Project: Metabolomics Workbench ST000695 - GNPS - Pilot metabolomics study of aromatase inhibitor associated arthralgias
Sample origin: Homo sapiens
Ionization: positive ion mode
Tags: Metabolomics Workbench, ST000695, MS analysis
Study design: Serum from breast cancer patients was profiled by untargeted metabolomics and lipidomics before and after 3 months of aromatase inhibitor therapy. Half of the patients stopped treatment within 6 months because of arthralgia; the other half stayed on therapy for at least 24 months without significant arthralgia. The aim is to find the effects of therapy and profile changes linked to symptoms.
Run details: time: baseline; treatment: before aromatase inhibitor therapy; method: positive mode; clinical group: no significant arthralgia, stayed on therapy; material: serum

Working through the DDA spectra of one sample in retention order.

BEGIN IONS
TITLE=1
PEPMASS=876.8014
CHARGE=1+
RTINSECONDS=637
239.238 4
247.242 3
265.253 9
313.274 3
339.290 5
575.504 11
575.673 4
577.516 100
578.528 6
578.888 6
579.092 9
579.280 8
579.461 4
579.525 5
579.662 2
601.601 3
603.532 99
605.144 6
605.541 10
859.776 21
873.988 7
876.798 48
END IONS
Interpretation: triacylglycerol; TG 52:2; C55H102O6; [M+NH4]+. Sum composition; the individual chains are not resolved.
Annotated peaks: 876.798 = precursor | 859.776 = C55H103O6+ | 603.532 = C39H71O4+ | 579.461 = C35H63O6+ | 577.516 = C37H69O4+ | 575.504 = C37H67O4+ | 339.290 = C21H39O3+ | 265.253 = C18H33O+

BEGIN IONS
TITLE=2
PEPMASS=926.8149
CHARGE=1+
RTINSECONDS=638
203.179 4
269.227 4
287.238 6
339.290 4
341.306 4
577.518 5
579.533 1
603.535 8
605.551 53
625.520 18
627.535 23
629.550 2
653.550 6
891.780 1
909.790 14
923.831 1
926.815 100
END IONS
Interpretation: Level 3: TG 56:5 | C59H104O6 | [M+NH4]+.
Annotated peaks: 926.815 = precursor | 909.790 = C59H105O6+ | 653.550 = C43H73O4+ | 627.535 = C41H71O4+ | 625.520 = C41H69O4+ | 605.551 = C39H73O4+ | 603.535 = C39H71O4+ | 577.518 = C37H69O4+ | 341.306 = C21H41O3+ | 339.290 = C21H39O3+ | 287.238 = C20H31O+ | 269.227 = C20H29+ | 203.179 = C15H23+

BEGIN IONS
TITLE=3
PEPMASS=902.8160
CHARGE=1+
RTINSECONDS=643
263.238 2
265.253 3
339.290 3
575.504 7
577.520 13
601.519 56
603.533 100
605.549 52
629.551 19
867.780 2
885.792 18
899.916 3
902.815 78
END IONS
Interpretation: Lipid: TG 54:3 (C57H104O6, [M+NH4]+). Only the total of carbons and double bonds is known.
Annotated peaks: 902.815 = precursor | 885.792 = C57H105O6+ | 629.551 = C41H73O4+ | 605.549 = C39H73O4+ | 603.533 = C39H71O4+ | 601.519 = C39H69O4+ | 577.520 = C37H69O4+ | 575.504 = C37H67O4+

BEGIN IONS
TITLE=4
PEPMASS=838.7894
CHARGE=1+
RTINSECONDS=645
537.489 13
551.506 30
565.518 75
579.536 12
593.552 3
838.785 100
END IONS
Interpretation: triacylglycerol; TG 49:0; C52H100O6; [M+NH4]+.
Annotated peaks: 838.785 = precursor | 579.536 = C37H71O4+ | 565.518 = C36H69O4+ | 551.506 = C35H67O4+ | 537.489 = C34H65O4+

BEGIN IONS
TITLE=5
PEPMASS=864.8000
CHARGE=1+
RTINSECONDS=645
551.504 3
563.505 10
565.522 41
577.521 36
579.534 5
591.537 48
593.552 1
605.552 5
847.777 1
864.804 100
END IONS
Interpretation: Level 3: TG 51:1 | C54H102O6 | [M+NH4]+. Sum composition; the individual chains are not resolved.
Annotated peaks: 864.804 = precursor | 605.552 = C39H73O4+ | 591.537 = C38H71O4+ | 579.534 = C37H71O4+ | 577.521 = C37H69O4+ | 565.522 = C36H69O4+ | 563.505 = C36H67O4+ | 551.504 = C35H67O4+

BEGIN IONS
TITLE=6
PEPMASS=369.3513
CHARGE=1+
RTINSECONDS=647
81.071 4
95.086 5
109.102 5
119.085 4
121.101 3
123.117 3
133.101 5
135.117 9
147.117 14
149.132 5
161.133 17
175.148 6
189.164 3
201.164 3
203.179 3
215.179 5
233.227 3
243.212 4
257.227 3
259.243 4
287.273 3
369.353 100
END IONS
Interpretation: The ion is C27H45+. Estimated probability 1.00.
Annotated peaks: 369.353 = precursor | 287.273 = C21H35+ | 259.243 = C19H31+ | 257.227 = C19H29+ | 243.212 = C18H27+ | 233.227 = C17H29+ | 215.179 = C16H23+ | 203.179 = C15H23+ | 201.164 = C15H21+ | 189.164 = C14H21+ | 175.148 = C13H19+ | 161.133 = C12H17+ | 149.132 = C11H17+ | 147.117 = C11H15+ | 135.117 = C10H15+ | 133.101 = C10H13+ | 123.117 = C9H15+ | 121.101 = C9H13+ | 119.085 = C9H11+ | 109.102 = C8H13+ | 95.086 = C7H11+

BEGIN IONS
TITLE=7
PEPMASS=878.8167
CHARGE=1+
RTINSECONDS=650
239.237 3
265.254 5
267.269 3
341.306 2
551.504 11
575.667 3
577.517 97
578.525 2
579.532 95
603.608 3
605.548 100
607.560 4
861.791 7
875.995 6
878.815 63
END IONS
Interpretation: [M+NH4]+ of TG 52:1, C55H104O6 (rule-based lipid annotation). Only the total of carbons and double bonds is known.
Annotated peaks: 878.815 = precursor | 861.791 = C55H105O6+ | 605.548 = C39H73O4+ | 579.532 = C37H71O4+ | 577.517 = C37H69O4+ | 551.504 = C35H67O4+ | 265.254 = C18H33O+

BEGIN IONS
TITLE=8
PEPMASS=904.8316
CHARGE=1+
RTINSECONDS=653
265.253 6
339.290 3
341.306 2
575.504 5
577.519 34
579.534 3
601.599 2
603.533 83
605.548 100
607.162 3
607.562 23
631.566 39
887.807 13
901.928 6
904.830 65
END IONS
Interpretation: triacylglycerol; TG 54:2; C57H106O6; [M+NH4]+.
Annotated peaks: 904.830 = precursor | 887.807 = C57H107O6+ | 631.566 = C41H75O4+ | 605.548 = C39H73O4+ | 603.533 = C39H71O4+ | 577.519 = C37H69O4+ | 575.504 = C37H67O4+ | 265.253 = C18H33O+

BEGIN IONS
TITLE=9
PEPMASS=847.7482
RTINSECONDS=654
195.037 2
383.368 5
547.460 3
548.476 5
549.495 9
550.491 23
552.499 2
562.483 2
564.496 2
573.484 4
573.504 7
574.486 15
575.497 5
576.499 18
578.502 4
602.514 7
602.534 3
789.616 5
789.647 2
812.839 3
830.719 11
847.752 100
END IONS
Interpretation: No annotation.

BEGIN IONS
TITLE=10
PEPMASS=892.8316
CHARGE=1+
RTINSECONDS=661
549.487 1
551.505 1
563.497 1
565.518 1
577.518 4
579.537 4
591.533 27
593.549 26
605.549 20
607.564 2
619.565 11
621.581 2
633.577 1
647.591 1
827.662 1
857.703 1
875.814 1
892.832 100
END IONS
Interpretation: triacylglycerol; TG 53:1; C56H106O6; [M+NH4]+. Only the total of carbons and double bonds is known.
Annotated peaks: 892.832 = precursor | 621.581 = C40H77O4+ | 619.565 = C40H75O4+ | 607.564 = C39H75O4+ | 605.549 = C39H73O4+ | 593.549 = C38H73O4+ | 591.533 = C38H71O4+ | 579.537 = C37H71O4+ | 577.518 = C37H69O4+ | 565.518 = C36H69O4+

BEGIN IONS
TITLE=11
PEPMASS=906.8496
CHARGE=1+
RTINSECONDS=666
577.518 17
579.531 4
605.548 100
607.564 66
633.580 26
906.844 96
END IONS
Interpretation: triacylglycerol; TG 54:1; C57H108O6; [M+NH4]+. Sum composition; the individual chains are not resolved.
Annotated peaks: 906.844 = precursor | 633.580 = C41H77O4+ | 607.564 = C39H75O4+ | 605.548 = C39H73O4+ | 577.518 = C37H69O4+

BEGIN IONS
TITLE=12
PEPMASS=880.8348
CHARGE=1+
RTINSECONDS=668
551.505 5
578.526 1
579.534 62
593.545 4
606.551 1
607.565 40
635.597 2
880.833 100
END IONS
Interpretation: triacylglycerol; TG 52:0; C55H106O6; [M+NH4]+. Only the total of carbons and double bonds is known.
Annotated peaks: 880.833 = precursor | 607.565 = C39H75O4+ | 579.534 = C37H71O4+ | 551.505 = C35H67O4+
